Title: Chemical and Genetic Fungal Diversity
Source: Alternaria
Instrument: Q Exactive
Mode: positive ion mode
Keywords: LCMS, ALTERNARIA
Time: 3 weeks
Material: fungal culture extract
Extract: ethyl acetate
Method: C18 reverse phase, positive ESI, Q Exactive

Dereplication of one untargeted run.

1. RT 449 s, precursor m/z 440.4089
57.0701; 5 C4H9+
62.0602; 16 C2H8NO+
67.0542; 2
69.0698; 5 C5H9+
81.0697; 8 C6H9+
83.0854; 5 C6H11+
84.0807; 4 C5H10N+
85.0646; 7 C5H9O+
95.0853; 5 C7H11+
102.0911; 16 C5H12NO+
107.0852; 3 C8H11+
109.1010; 4 C8H13+
116.1068; 3 C6H14NO+
119.0851; 2
121.1009; 3
123.1165; 7 C9H15+
125.0959; 2
135.1164; 2
145.1011; 3
147.1164; 2
159.1168; 2
196.0964; 2
201.1635; 6 C15H21+
283.2625; 43 C18H35O2+ (loss of C9H19NO)
284.2660; 5
300.2888; 12 C18H38NO2+ (loss of C9H16O)
319.1932; 3
320.1970; 7
337.2041; 2
338.2078; 8
340.3200; 71 C21H42NO2+ (loss of C6H12O)
341.3231; 9
361.2232; 4
394.2338; 2
400.2462; 3
440.4087; 100 C27H54NO3+ (precursor)
ID: Likely formula C27H53NO3 ([M+H]+, ion C27H54NO3+). (p = 0.94).
Ranked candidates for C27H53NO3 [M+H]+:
- CCCCCCCCCCCCCCCC(=O)OCCN1C(C)(C)CC(O)CC1(C)C (in silico): 20%
- something else: 80%

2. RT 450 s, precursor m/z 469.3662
55.0545; 13 C4H7+
57.0701; 13 C4H9+
59.0493; 12 C3H7O+
69.0698; 46 C5H9+
81.0697; 24 C6H9+
83.0854; 38 C6H11+
93.0697; 17 C7H9+
95.0853; 49 C7H11+
97.1010; 17 C7H13+
99.0439; 19 C5H7O2+
107.0853; 45 C8H11+
109.1010; 38 C8H13+
119.0854; 14 C9H11+
121.1009; 37
123.1166; 36 C9H15+
133.1009; 15 C10H13+
135.1165; 16 C10H15+
147.1165; 13 C11H15+
159.1165; 21 C12H15+
163.1476; 18 C12H19+
171.1164; 18 C13H15+
173.1321; 24 C13H17+
177.1634; 16 C13H21+
185.1319; 12 C14H17+
191.1792; 12 C14H23+
213.1270; 12 C15H17O+
219.1376; 16 C14H19O2+
233.1530; 17 C15H21O2+
261.1843; 12 C17H25O2+
273.1844; 19 C18H25O2+ (loss of C13H24O)
287.2000; 33 C19H27O2+ (loss of C12H22O)
327.2307; 13 C22H31O2+ (loss of C9H18O)
381.2778; 13 C26H37O2+ (loss of C5H12O)
451.3562; 100 C31H47O2+ (loss of H2O)
452.3596; 20
469.3646; 34 C31H49O3+ (precursor)
ID: Likely formula C31H48O3 ([M+H]+, ion C31H49O3+). (p = 0.87)

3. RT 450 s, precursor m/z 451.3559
55.0544; 9 C4H7+
57.0701; 7 C4H9+
69.0699; 27 C5H9+
81.0697; 14 C6H9+
83.0854; 23 C6H11+
93.0697; 10 C7H9+
95.0854; 30 C7H11+
97.1010; 12 C7H13+
99.0438; 14 C5H7O2+
107.0854; 29 C8H11+
109.1010; 25 C8H13+
119.0854; 11 C9H11+
121.1009; 26
123.1166; 22 C9H15+
133.1010; 11 C10H13+
135.1167; 12 C10H15+
145.1010; 7 C11H13+
147.1165; 9 C11H15+
157.1007; 8 C12H13+
159.1166; 12 C12H15+
161.1320; 10 C12H17+
163.1477; 10 C12H19+
171.1164; 12 C13H15+
173.1321; 9 C13H17+
177.1633; 9 C13H21+
185.1320; 9 C14H17+
199.1478; 8 C15H19+
213.1271; 7 C15H17O+
219.1376; 16 C14H19O2+
261.1844; 9 C17H25O2+ (loss of C14H22)
271.1692; 12 C18H23O2+ (loss of C13H24)
273.1848; 12 C18H25O2+ (loss of C13H22)
287.2004; 7 C19H27O2+ (loss of C12H20)
367.2622; 7 C25H35O2+ (loss of C6H12)
381.2778; 15 C26H37O2+ (loss of C5H10)
451.3570; 100 C31H47O2+ (precursor)
ID: Ion formula C31H47O2+; adduct and structure open. Likely class: Prenol lipids. (p = 1.00) Possibly an in-source product of 2.

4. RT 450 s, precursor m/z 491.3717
69.0699; 20 C5H9+
71.0491; 32 C4H7O+
81.0698; 29 C6H9+
93.0698; 25 C7H9+
95.0854; 32 C7H11+
107.0854; 42 C8H11+
109.1011; 56 C8H13+
119.0853; 21 C9H11+
121.1010; 34
123.1167; 18 C9H15+
125.0959; 80 C8H13O+
127.1116; 100 C8H15O+
133.1010; 22 C10H13+
135.1167; 36 C10H15+
143.1064; 21 C8H15O2+
145.1009; 18 C11H13+
147.1168; 29 C11H15+
149.1321; 18 C11H17+
151.1115; 13 C10H15O+
155.1064; 37 C9H15O2+
159.1166; 23 C12H15+
161.1322; 23 C12H17+
163.1113; 16 C11H15O+
165.1271; 33 C11H17O+
173.1320; 16 C13H17+
181.1222; 27 C11H17O2+
183.1376; 28 C11H19O2+
187.1479; 15 C14H19+
201.1638; 16 C15H21+
213.1634; 14 C16H21+
307.2630; 22 C20H35O2+ (loss of C10H16O3)
325.2731; 19 C20H37O3+ (loss of C10H14O2)
331.1730; 16
437.3402; 23 C30H45O2+ (loss of 3 H2O)
455.3515; 39 C30H47O3+ (loss of 2 H2O)
473.3611; 21 C30H49O4+ (loss of H2O)
ID: Ion formula C30H51O5+; adduct and structure open. Likely class: Prenol lipids. (p = 1.00)

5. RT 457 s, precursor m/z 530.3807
57.0701; 3 C4H9+
69.0334; 1
69.0698; 2
71.0854; 2
73.0283; 3 C3H5O2+
81.0698; 1
83.0852; 1
85.0283; 1
85.0647; 5 C5H9O+
85.1007; 1
89.0595; 2
91.0540; 3 C7H7+
109.0646; 2
111.0803; 3 C7H11O+
121.0648; 1
127.0751; 2 C7H11O2+
133.1010; 43 C10H13+
134.0444; 2
134.1044; 3
147.0801; 2
149.0958; 10 C10H13O+
153.0907; 4 C9H13O2+
165.0905; 2
171.1012; 8 C9H15O3+
189.1118; 9 C9H17O4+
225.1093; 59 C10H18NaO4+
226.1128; 4
266.1358; 1
306.2781; 4 C20H36NO+
328.2598; 2
359.2178; 5 C20H32NaO4+ (loss of C10H21NO)
360.2212; 2
427.2791; 2
485.2872; 2
513.3542; 19 C30H50NaO5+ (loss of NH3)
530.3810; 100 C30H53NNaO5+ (precursor)
ID: Formula only (level 4): C30H53NO5, [M+Na]+.

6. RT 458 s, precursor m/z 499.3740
124.0494; 1
278.1852; 1
347.2547; 38 C20H36NaO3+ (loss of C10H16O)
348.2581; 4
481.3649; 1
499.3748; 100 C30H52NaO4+ (precursor)
ID: Likely formula C30H52O4 ([M+Na]+, ion C30H52NaO4+). (p = 0.97)

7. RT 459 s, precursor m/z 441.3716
69.0698; 23 C5H9+
71.0491; 23 C4H7O+
81.0698; 42 C6H9+
83.0854; 14 C6H11+
93.0697; 28 C7H9+
95.0854; 42 C7H11+
102.0912; 26
107.0854; 43 C8H11+
109.1010; 46 C8H13+
119.0853; 23 C9H11+
121.1010; 41
123.1166; 42 C9H15+
125.0959; 100 C8H13O+
127.1115; 59 C8H15O+
133.1009; 20 C10H13+
135.1166; 40 C10H15+
137.1324; 18 C10H17+
147.1165; 27 C11H15+
149.1322; 50 C11H17+
155.1064; 25 C9H15O2+
159.1165; 18 C12H15+
161.1322; 23 C12H17+
163.1478; 24 C12H19+
175.1479; 24 C13H19+
177.1635; 15 C13H21+
183.1376; 19 C11H19O2+
187.1479; 16 C14H19+
189.1635; 22 C14H21+
201.1634; 21 C15H21+
203.1791; 13 C15H23+
211.1687; 27 C13H23O2+
217.1945; 17 C16H25+
271.2415; 22 C20H31+ (loss of C10H18O2)
340.3200; 23
423.3622; 20 C30H47O+ (loss of H2O)
441.3716; 30 C30H49O2+ (precursor)
ID: Ion formula C30H49O2+; adduct and structure open. Likely class: Prenol lipids. (p = 1.00)

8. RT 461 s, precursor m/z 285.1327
53.0024; 1
71.0855; 84 C5H11+
72.0888; 3
81.0334; 13 C5H5O+
97.0283; 2
99.0440; 1
99.0803; 100 C6H11O+ (loss of C8H10O5)
100.0835; 3
109.0282; 12 C6H5O2+ (loss of C8H16O4)
127.0387; 10 C6H7O3+ (loss of C8H14O3)
267.1740; 1
285.1326; 19 C14H21O6+ (precursor)
ID: Tentative composition C14H21O6+. (p = 0.82)

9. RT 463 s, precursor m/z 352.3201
55.0545; 10 C4H7+
57.0701; 15 C4H9+
67.0543; 45 C5H7+
69.0699; 28 C5H9+
71.0855; 14 C5H11+
72.0444; 8
79.0542; 7 C6H7+
81.0698; 83 C6H9+
83.0854; 25 C6H11+
90.0548; 19
93.0698; 15 C7H9+
95.0854; 94 C7H11+
97.1011; 22 C7H13+
107.0854; 14 C8H11+
109.1011; 58 C8H13+
119.0853; 10 C9H11+
121.1010; 18
123.1166; 34 C9H15+
133.1011; 9 C10H13+
135.1165; 14 C10H15+
137.0959; 17 C9H13O+
137.1324; 17 C10H17+
141.1271; 10 C9H17O+
147.1167; 9 C11H15+
149.1319; 10 C11H17+
151.1478; 8 C11H19+
161.1322; 10 C12H17+ (loss of C10H25NO2)
163.1480; 8 C12H19+ (loss of C10H23NO2)
165.1635; 7 C12H21+ (loss of C10H21NO2)
173.1319; 8 C13H17+ (loss of C9H25NO2)
306.2787; 35 C20H36NO+ (loss of C2H6O)
317.2834; 14 C22H37O+ (loss of H2O + NH3)
334.2014; 10
335.2938; 100 C22H39O2+ (loss of NH3)
336.2975; 15
352.3205; 30 C22H42NO2+ (precursor)
ID: Ion formula C22H42NO2+; adduct and structure open. Likely class: Fatty Acyls. (p = 1.00)

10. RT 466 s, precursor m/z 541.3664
59.0493; 4
67.0543; 6 C5H7+
69.0699; 4
72.0443; 10 C3H6NO+
78.0371; 9 C2H8NS+
81.0698; 11 C6H9+
95.0853; 10 C7H11+
102.0370; 12 C4H8NS+
102.0914; 4
109.1009; 5 C8H13+
113.0957; 5 C7H13O+
114.0370; 6 C5H8NS+
120.0475; 4
123.1166; 9 C9H15+
131.0634; 12 C5H11N2S+
132.0476; 14 C5H10NOS+
142.0861; 5 C7H12NO2+
149.0740; 72 C5H13N2OS+
156.1380; 15 C9H18NO+
159.0585; 4
170.1536; 100 C10H20NO+
171.1572; 11
184.0968; 5 C9H14NO3+
261.1263; 11
263.2365; 4
283.2629; 4 C18H35O2+
292.2631; 7 C19H34NO+
317.2459; 6 C21H33O2+
334.2733; 29 C21H36NO2+
340.3198; 11 C21H42NO2+
354.3355; 5 C22H44NO2+ (loss of C7H9NO3S)
411.3031; 59 C23H43N2O2S+ (loss of C6H10O3)
412.3057; 7
523.3555; 33 C29H51N2O4S+ (loss of H2O)
524.3601; 4
541.3586; 4
ID: Likely formula C29H52N2O5S ([M+H]+, ion C29H53N2O5S+). Likely class: Fatty Acyls. (p = 0.93).
Ranked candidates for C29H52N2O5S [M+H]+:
- CCCCCC=CCC=CCCCCCCCC(=O)SCCNC(=O)CCNC(=O)C(O)C(C)(C)CO (in silico): 21%
- something else: 79%

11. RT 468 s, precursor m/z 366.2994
55.0545; 1
62.0602; 11 C2H8NO+
67.0542; 2
69.0699; 2
81.0698; 3
83.0854; 1
86.0599; 4
87.0439; 6 C4H7O2+
95.0854; 3
98.0598; 3
104.0704; 9 C4H10NO2+
109.1010; 2
306.2784; 100 C20H36NO+ (loss of C2H4O2)
307.2822; 15
324.2887; 7 C20H38NO2+ (loss of C2H2O)
366.2990; 2 C22H40NO3+ (precursor)
ID: Likely formula C22H39NO3 ([M+H]+, ion C22H40NO3+). Likely class: Fatty Acyls. (p = 0.84).
Ranked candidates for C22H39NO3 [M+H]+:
- CCCCCC=CCC=CCCCCCCCC(=O)NCCOC(C)=O (in silico): 22%
- something else: 78%

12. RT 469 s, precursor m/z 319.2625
69.0698; 7 C5H9+
73.0283; 22 C3H5O2+
81.0697; 10 C6H9+
83.0853; 6 C6H11+
93.0698; 5 C7H9+
95.0853; 19 C7H11+
97.1011; 6 C7H13+
107.0853; 14 C8H11+
109.1010; 44 C8H13+
119.0853; 9 C9H11+
121.1009; 35
123.1166; 50 C9H15+ (loss of C12H20O2)
133.1010; 11 C10H13+ (loss of C11H22O2)
135.1166; 18 C10H15+ (loss of C11H20O2)
137.1323; 6 C10H17+ (loss of C11H18O2)
147.1165; 11 C11H15+ (loss of C10H20O2)
149.1321; 8 C11H17+ (loss of C10H18O2)
159.1164; 4 C12H15+ (loss of C9H20O2)
161.1321; 12 C12H17+ (loss of C9H18O2)
163.1478; 26 C12H19+ (loss of C9H16O2)
173.1322; 4 C13H17+ (loss of C8H18O2)
175.1478; 10 C13H19+ (loss of C8H16O2)
187.1478; 6 C14H19+ (loss of C7H16O2)
189.1634; 6 C14H21+ (loss of C7H14O2)
191.1427; 5 C13H19O+ (loss of C8H16O)
201.1633; 6 C15H21+ (loss of C6H14O2)
209.1532; 16 C13H21O2+ (loss of C8H14)
217.1947; 26 C16H25+ (loss of C5H10O2)
231.1744; 4 C16H23O+ (loss of C5H12O)
231.2100; 5 C17H27+ (loss of C4H8O2)
245.2260; 5 C18H29+ (loss of C3H6O2)
257.2260; 8 C19H29+ (loss of C2H6O2)
278.1743; 11
283.2410; 7 C21H31+ (loss of 2 H2O)
301.2517; 18 C21H33O+ (loss of H2O)
319.2622; 100 C21H35O2+ (precursor)
ID: Ion formula C21H35O2+; adduct and structure open. (p = 1.00)

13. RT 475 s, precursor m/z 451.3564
57.0701; 8 C4H9+
69.0698; 20 C5H9+
81.0697; 19 C6H9+
83.0854; 18 C6H11+
93.0698; 10 C7H9+
95.0854; 34 C7H11+
97.1011; 10 C7H13+
99.0439; 27 C5H7O2+
107.0854; 29 C8H11+
109.1010; 24 C8H13+
119.0854; 8 C9H11+
121.1010; 28
123.1166; 22 C9H15+
133.1010; 10 C10H13+
135.1165; 11 C10H15+
145.1011; 8 C11H13+
147.1166; 9 C11H15+
157.1006; 7 C12H13+
159.1165; 13 C12H15+
163.1478; 12 C12H19+
171.1163; 11 C13H15+
173.1322; 9 C13H17+
177.1636; 14 C13H21+
185.1322; 9 C14H17+
191.1792; 10 C14H23+
199.1477; 8 C15H19+
213.1629; 10 C16H21+
219.1374; 9 C14H19O2+
232.0943; 8
261.1846; 8 C17H25O2+ (loss of C14H22)
273.1846; 15 C18H25O2+ (loss of C13H22)
281.2259; 7 C21H29+ (loss of C10H18O2)
287.2005; 10 C19H27O2+ (loss of C12H20)
309.2574; 8 C23H33+ (loss of C8H14O2)
381.2775; 25 C26H37O2+ (loss of C5H10)
451.3573; 100 C31H47O2+ (precursor)
ID: Ion formula C31H47O2+; adduct and structure open. (p = 1.00)

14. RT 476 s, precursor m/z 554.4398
57.0701; 3
62.0601; 4
67.0542; 2
81.0697; 13 C6H9+
84.0806; 6 C5H10N+
95.0853; 3
102.0911; 32 C5H12NO+
115.0387; 8 C5H7O3+
123.1165; 34 C9H15+
124.1199; 2
128.1067; 2
133.0494; 2
184.1692; 14 C11H22NO+
283.2624; 48 C18H35O2+
284.2658; 5
300.2886; 2
340.3199; 100 C21H42NO2+
341.3232; 12
354.3363; 1
366.3354; 4 C23H44NO2+ (loss of C9H16O4)
554.4387; 38 C32H60NO6+ (precursor)
ID: Ion formula C32H60NO6+; adduct and structure open. Likely class: Fatty Acyls. (p = 0.96)

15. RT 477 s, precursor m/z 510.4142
71.0490; 29 C4H7O+
73.0647; 9 C4H9O+
81.0697; 12 C6H9+
93.0697; 11 C7H9+
95.0853; 16 C7H11+
99.0802; 12 C6H11O+
107.0853; 19 C8H11+
109.1010; 35 C8H13+
119.0851; 9 C9H11+
121.1009; 13
123.1166; 12 C9H15+
125.0958; 55 C8H13O+
127.1115; 100 C8H15O+
133.1008; 10 C10H13+
135.1165; 19 C10H15+
139.1114; 8 C9H15O+
145.1009; 11 C11H13+
147.1165; 20 C11H15+
155.1062; 43 C9H15O2+
159.1164; 16 C12H15+
165.1270; 43 C11H17O+
173.1318; 8 C13H17+
175.1478; 10 C13H19+
183.1376; 44 C11H19O2+
187.1479; 8 C14H19+
189.1633; 12 C14H21+
193.1584; 8 C13H21O+
201.1633; 20 C15H21+
211.1685; 14 C13H23O2+
213.1632; 8 C16H21+
269.2257; 11 C20H29+
287.2361; 13
371.2937; 9
439.3560; 31 C30H47O2+ (loss of H9NO3)
457.3664; 30 C30H49O3+ (loss of 2 H2O + NH3)
475.3771; 24 C30H51O4+ (loss of H2O + NH3)
ID: Ion formula C30H56NO5+; adduct and structure open. (p = 0.99)

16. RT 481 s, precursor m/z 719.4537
57.0700; 1
69.0699; 2
81.0697; 1
95.0852; 2 C7H11+
100.1119; 2 C6H14N+
306.2031; 1
306.2787; 2
307.2813; 2
308.2922; 3 C18H39NNaO+
328.2349; 2 C18H31N3NaO+
329.2172; 1
400.2922; 14 C22H39N3NaO2+
401.2957; 2
415.2915; 1
428.2871; 3 C23H39N3NaO3+
446.2980; 5 C23H41N3NaO4+
471.3293; 2
486.3655; 12 C27H49N3NaO3+
487.3743; 2
515.3190; 10
516.3235; 1
532.3714; 2 C28H51N3NaO5+ (loss of C8H13NO4)
533.3293; 14 C26H46N4NaO6+ (loss of C10H18O3)
534.3329; 2
557.4020; 2
577.5179; 4
578.5226; 2
601.3924; 3 C31H54N4NaO6+ (loss of C5H10O3)
615.3703; 8 C31H52N4NaO7+ (loss of C5H12O2)
616.3722; 1
619.4018; 5 C31H56N4NaO7+ (loss of C5H8O2)
633.3809; 11 C31H54N4NaO8+ (loss of C5H10O)
634.3848; 2
701.4432; 40 C36H62N4NaO8+ (loss of H2O)
702.4467; 9
719.4540; 100 C36H64N4NaO9+ (precursor)
ID: Likely formula C36H64N4O9 ([M+Na]+, ion C36H64N4NaO9+). Another ion of the same compound would help confirm this. (p = 0.91)

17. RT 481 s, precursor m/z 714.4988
58.0652; 2
60.0445; 9 C2H6NO+
72.0807; 5 C4H10N+
100.1118; 100 C6H14N+
101.1152; 3
142.1588; 2
170.0808; 3
184.1690; 3
188.0912; 3
196.2057; 7 C13H26N+
199.1801; 9 C11H23N2O+
206.1017; 5 C8H16NO5+
224.2366; 2
227.1749; 11 C12H23N2O2+
256.2263; 2
287.1592; 2
333.2008; 7 C15H29N2O6+
393.3102; 6 C23H41N2O3+
414.2580; 2
432.2691; 16 C20H38N3O7+
433.2722; 2
443.3102; 32 C23H43N2O6+
444.3131; 5
471.3050; 4 C24H43N2O7+
511.3733; 2
513.3906; 5 C28H53N2O6+
514.3933; 3
542.3788; 4 C28H52N3O7+ (loss of C8H16N2O2)
570.4137; 5
573.4847; 2
598.4043; 7 C31H56N3O8+ (loss of C5H12N2O)
669.4768; 7 C35H65N4O8+ (loss of CH3NO)
670.4808; 2
679.4622; 2
697.4717; 19 C36H65N4O9+ (loss of NH3)
698.4745; 5
ID: Likely formula C36H64N4O9 ([M+NH4]+, ion C36H68N5O9+). Likely class: Peptidomimetics. (p = 0.99)

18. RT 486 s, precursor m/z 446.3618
57.0701; 21 C4H9+
69.0698; 100 C5H9+
81.0697; 13 C6H9+
83.0853; 37 C6H11+
93.0697; 8 C7H9+
95.0853; 11 C7H11+
107.0853; 10 C8H11+
109.1010; 9 C8H13+
119.0852; 8 C9H11+
121.1009; 8
125.1322; 27 C9H17+
133.1009; 14 C10H13+
135.1165; 8 C10H15+
145.1010; 14 C11H13+
147.1164; 12 C11H15+
149.1322; 8 C11H17+
157.1010; 7 C12H13+
159.1164; 10 C12H15+
161.1321; 10 C12H17+
171.1376; 8 C10H19O2+
185.1321; 6 C14H17+
199.1477; 9 C15H19+
213.1633; 9 C16H21+
214.1069; 8
239.1797; 6 C18H23+
241.1947; 8 C18H25+
257.1892; 6 C18H25O+ (loss of C10H23NO2)
269.1893; 10
283.2413; 12 C21H31+ (loss of C7H17NO3)
287.2000; 10 C19H27O2+ (loss of C9H21NO)
365.3192; 11 C27H41+ (loss of CH7NO3)
383.3298; 15 C27H43O+ (loss of CH5NO2)
393.3145; 17 C28H41O+ (loss of 2 H2O + NH3)
411.3246; 28 C28H43O2+ (loss of H2O + NH3)
412.3276; 7
428.2762; 7
ID: Likely formula C28H44O3 ([M+NH4]+, ion C28H48NO3+). (p = 0.98).
Ranked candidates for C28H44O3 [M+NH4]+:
- Ergosterol peroxide, CC(C)C(C)C=CC(C)C1CCC2C1(C)CCC1C23C=CC2(CC(O)CCC12C)OO3: 30%
- something else: 70%
